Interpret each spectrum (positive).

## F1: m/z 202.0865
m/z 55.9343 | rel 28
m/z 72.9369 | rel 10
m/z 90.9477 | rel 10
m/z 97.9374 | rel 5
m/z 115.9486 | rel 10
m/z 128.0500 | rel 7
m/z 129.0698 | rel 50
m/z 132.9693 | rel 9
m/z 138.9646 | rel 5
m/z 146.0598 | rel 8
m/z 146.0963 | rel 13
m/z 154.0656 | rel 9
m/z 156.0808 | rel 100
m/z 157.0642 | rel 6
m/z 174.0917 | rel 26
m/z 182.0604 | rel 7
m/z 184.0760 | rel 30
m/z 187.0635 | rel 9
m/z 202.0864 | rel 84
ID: Composition C12H12NO2+; not identified further. Confidence 0.98. Elutes at 2.0 min.
Peak assignments: 202.0864 precursor | 184.0760 C12H10NO+ (H2O lost) | 174.0917 C11H12NO+ (CO lost) | 157.0642 C11H9O+ (CH3NO lost) | 156.0808 C11H10N+ (CH2O2 lost) | 154.0656 C11H8N+ (CH4O2 lost) | 146.0963 C10H12N+ (C2O2 lost) | 146.0598 C9H8NO+ (C3H4O lost) | 129.0698 C10H9+ (C2H3NO2 lost) | 128.0500 C9H6N+ (C3H6O2 lost)

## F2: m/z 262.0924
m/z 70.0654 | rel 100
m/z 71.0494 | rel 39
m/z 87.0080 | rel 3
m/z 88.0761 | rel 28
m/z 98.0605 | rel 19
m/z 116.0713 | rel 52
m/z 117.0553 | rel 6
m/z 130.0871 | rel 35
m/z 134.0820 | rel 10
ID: Likely formula C10H15NO7 ([M+H]+, ion C10H16NO7+). Likely class: Carboxylic acids and derivatives. Confidence 0.98. Elutes at 1.8 min.
Peak assignments: 130.0871 C6H12NO2+ | 117.0553 C5H9O3+ | 116.0713 C5H10NO2+ | 98.0605 C5H8NO+ | 88.0761 C4H10NO+ | 71.0494 C4H7O+ | 70.0654 C4H8N+

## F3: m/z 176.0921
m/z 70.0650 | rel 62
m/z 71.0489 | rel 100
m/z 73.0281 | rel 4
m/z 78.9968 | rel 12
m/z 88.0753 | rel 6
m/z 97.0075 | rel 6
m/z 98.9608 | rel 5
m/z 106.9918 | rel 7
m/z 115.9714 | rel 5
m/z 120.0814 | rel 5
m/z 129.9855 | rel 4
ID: Likely formula C7H13NO4 ([M+H]+, ion C7H14NO4+). Confidence 0.96. Elutes at 1.8 min.
Peak assignments: 88.0753 C4H10NO+ (C3H4O3 lost) | 71.0489 C4H7O+ | 70.0650 C4H8N+
Ranked candidates for C7H13NO4 [M+H]+: 5-acetamido-2-hydroxypentanoic acid, CC(=O)NCCCC(O)C(=O)O 14% | 2-acetamido-5-hydroxypentanoic acid, CC(=O)NC(CCCO)C(=O)O (in silico) 8% | something else 78%

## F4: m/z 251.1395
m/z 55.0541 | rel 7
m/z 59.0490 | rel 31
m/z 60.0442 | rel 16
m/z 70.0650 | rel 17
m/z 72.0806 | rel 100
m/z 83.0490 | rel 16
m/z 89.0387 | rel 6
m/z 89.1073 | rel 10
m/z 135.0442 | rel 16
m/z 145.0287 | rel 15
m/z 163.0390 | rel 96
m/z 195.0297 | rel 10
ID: [M+H]+ of C13H18N2O3: Caffeoyl putrescin, NCCCCNC(=O)C=Cc1ccc(O)c(O)c1, or an isomer much like it. Likely class: Cinnamic acids and derivatives. Confidence 0.90. Elutes at 1.9 min.
Peak assignments: 163.0390 C9H7O3+ (C4H12N2 lost) | 135.0442 C8H7O2+ | 89.1073 C4H13N2+ | 89.0387 C7H5+ | 83.0490 C5H7O+ | 72.0806 C4H10N+ | 70.0650 C4H8N+ | 60.0442 C2H6NO+ | 59.0490 C3H7O+ | 55.0541 C4H7+
Ranked candidates for C13H18N2O3 [M+H]+: Caffeoyl putrescin, NCCCCNC(=O)C=Cc1ccc(O)c(O)c1 34% | something else 66%

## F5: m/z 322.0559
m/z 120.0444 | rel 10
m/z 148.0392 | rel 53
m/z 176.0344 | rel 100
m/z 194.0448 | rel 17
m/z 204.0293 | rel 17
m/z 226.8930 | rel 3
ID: Formula only (level 4): ion C14H12NO8+; adduct uncertain. Elutes at 1.8 min.
Peak assignments: 204.0293 C10H6NO4+ | 194.0448 C9H8NO4+ | 176.0344 C9H6NO3+ | 148.0392 C8H6NO2+ | 120.0444 C7H6NO+

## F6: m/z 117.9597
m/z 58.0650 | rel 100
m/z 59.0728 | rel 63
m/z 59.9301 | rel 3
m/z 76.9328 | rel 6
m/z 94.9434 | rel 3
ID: Unassigned. Elutes at 1.9 min.

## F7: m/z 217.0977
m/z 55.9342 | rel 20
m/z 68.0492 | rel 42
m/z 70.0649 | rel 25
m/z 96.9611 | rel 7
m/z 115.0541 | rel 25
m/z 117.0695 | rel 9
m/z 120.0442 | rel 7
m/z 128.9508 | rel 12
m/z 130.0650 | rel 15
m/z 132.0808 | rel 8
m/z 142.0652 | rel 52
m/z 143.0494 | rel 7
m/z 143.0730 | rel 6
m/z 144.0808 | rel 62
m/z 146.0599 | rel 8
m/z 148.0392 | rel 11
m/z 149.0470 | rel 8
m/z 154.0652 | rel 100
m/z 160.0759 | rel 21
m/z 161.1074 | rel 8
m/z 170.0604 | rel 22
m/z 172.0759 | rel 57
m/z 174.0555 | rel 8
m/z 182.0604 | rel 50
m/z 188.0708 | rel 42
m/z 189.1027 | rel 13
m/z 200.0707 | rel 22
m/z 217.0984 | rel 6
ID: Likely formula C12H12N2O2 ([M+H]+, ion C12H13N2O2+). Confidence 0.95. Elutes at 2.0 min.
Peak assignments: 217.0984 precursor | 200.0707 C12H10NO2+ (NH3 lost) | 189.1027 C11H13N2O+ (CO lost) | 188.0708 C11H10NO2+ (CH3N lost) | 182.0604 C12H8NO+ (H2O + NH3 lost) | 174.0555 C10H8NO2+ (C2H5N lost) | 172.0759 C11H10NO+ (CH3NO lost) | 170.0604 C11H8NO+ (CH5NO lost) | 161.1074 C10H13N2+ (C2O2 lost) | 160.0759 C10H10NO+ (C2H3NO lost) | 154.0652 C11H8N+ (CH5NO2 lost) | 148.0392 C8H6NO2+ (C4H7N lost) | 146.0599 C9H8NO+ (C3H5NO lost) | 144.0808 C10H10N+ (C2H3NO2 lost) | 143.0494 C10H7O+ (C2H6N2O lost) | 142.0652 C10H8N+ (C2H5NO2 lost) | 132.0808 C9H10N+ (C3H3NO2 lost) | 130.0650 C9H8N+ (C3H5NO2 lost) | 120.0442 C7H6NO+ (C5H7NO lost) | 117.0695 C9H9+ | 115.0541 C9H7+ | 70.0649 C4H8N+ | 68.0492 C4H6N+

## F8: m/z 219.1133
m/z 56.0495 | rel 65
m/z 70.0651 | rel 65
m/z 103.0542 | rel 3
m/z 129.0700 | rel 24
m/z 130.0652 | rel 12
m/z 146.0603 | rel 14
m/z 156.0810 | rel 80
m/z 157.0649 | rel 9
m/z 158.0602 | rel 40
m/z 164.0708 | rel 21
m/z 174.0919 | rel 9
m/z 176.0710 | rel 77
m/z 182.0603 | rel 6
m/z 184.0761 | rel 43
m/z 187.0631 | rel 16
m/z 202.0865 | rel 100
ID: Formula only (level 4): C12H14N2O2, [M+H]+. Elutes at 2.0 min.
Peak assignments: 202.0865 C12H12NO2+ (NH3 lost) | 187.0631 C11H9NO2+• | 184.0761 C12H10NO+ (H2O + NH3 lost) | 176.0710 C10H10NO2+ (C2H5N lost) | 174.0919 C11H12NO+ (CH3NO lost) | 164.0708 C9H10NO2+ (C3H5N lost) | 158.0602 C10H8NO+ (C2H7NO lost) | 157.0649 C11H9O+ (CH6N2O lost) | 156.0810 C11H10N+ (CH5NO2 lost) | 146.0603 C9H8NO+ (C3H7NO lost) | 130.0652 C9H8N+ (C3H7NO2 lost) | 129.0700 C10H9+ (C2H6N2O2 lost) | 70.0651 C4H8N+ | 56.0495 C3H6N+

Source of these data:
Species: Piper
MS platform: Orbitrap ID-X
Preparation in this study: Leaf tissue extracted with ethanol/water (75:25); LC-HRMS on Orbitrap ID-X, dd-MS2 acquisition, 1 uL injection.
Sample: extract: ethanol/water 75:25; method: LC-HRMS Orbitrap ID-X, dd-MS2, 1 uL injection; material: leaf
Dataset: Piper Plants LC-HRMS Screening
MassIVE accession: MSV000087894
